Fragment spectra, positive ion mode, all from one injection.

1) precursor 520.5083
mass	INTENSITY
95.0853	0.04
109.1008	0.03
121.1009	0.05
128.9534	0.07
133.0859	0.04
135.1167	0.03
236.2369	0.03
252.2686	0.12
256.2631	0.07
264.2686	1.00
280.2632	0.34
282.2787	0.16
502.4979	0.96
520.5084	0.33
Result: [M+H-H2O]+ of Cer 18:1;O2/16:0, C34H67NO3 (rule-based lipid annotation). Double-bond positions are not determined. Observed at 0.2 min.
Assigned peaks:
520.5084 precursor
502.4979 C34H64NO+ (H2O lost)
282.2787 C18H36NO+
280.2632 C18H34NO+
264.2686 C18H34N+
256.2631 C16H34NO+
252.2686 C17H34N+
121.1009 C9H13+
95.0853 C7H11+

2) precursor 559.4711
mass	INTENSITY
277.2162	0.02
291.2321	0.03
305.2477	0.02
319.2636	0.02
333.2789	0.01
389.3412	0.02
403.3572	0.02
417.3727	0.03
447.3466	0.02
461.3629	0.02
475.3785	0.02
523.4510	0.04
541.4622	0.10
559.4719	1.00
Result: The ion is C36H63O4+. Class: Fatty Acyls. Observed at 8.5 min.
Assigned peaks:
559.4719 precursor
541.4622 C36H61O3+ (H2O lost)
523.4510 C36H59O2+ (2 H2O lost)
475.3785 C30H51O4+ (C6H12 lost)
461.3629 C29H49O4+ (C7H14 lost)
447.3466 C28H47O4+
417.3727 C28H49O2+
403.3572 C27H47O2+
389.3412 C26H45O2+
333.2789 C22H37O2+
319.2636 C21H35O2+
305.2477 C20H33O2+
291.2321 C19H31O2+
277.2162 C18H29O2+

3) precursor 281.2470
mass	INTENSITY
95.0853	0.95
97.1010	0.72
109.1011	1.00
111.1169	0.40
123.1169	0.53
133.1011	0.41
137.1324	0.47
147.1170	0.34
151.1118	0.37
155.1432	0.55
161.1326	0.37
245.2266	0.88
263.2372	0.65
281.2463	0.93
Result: The ion is C18H33O2+. Class: Fatty Acyls. Observed at 9.1 min.
Assigned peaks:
281.2463 precursor
263.2372 C18H31O+ (H2O lost)
245.2266 C18H29+ (2 H2O lost)
155.1432 C10H19O+
151.1118 C10H15O+
147.1170 C11H15+
137.1324 C10H17+
133.1011 C10H13+
123.1169 C9H15+
111.1169 C8H15+
109.1011 C8H13+
97.1010 C7H13+
95.0853 C7H11+

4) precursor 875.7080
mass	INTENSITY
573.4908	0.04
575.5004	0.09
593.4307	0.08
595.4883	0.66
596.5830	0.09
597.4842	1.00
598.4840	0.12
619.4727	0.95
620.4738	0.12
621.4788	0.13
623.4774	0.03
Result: Best ion formula, uncertain: C55H96NaO6+. Observed at 27.0 min.
Assigned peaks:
597.4842 C37H66NaO4+
595.4883 C34H68NaO6+
575.5004 C35H68NaO4+

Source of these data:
Organism: Homo sapiens
MS platform: LTQ Velos ETD
Study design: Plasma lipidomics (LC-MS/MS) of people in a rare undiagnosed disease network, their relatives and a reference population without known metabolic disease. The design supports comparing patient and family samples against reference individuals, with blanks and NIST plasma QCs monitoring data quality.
Material: blood plasma
Method: LC-MS/MS lipidomics positive mode
Clinical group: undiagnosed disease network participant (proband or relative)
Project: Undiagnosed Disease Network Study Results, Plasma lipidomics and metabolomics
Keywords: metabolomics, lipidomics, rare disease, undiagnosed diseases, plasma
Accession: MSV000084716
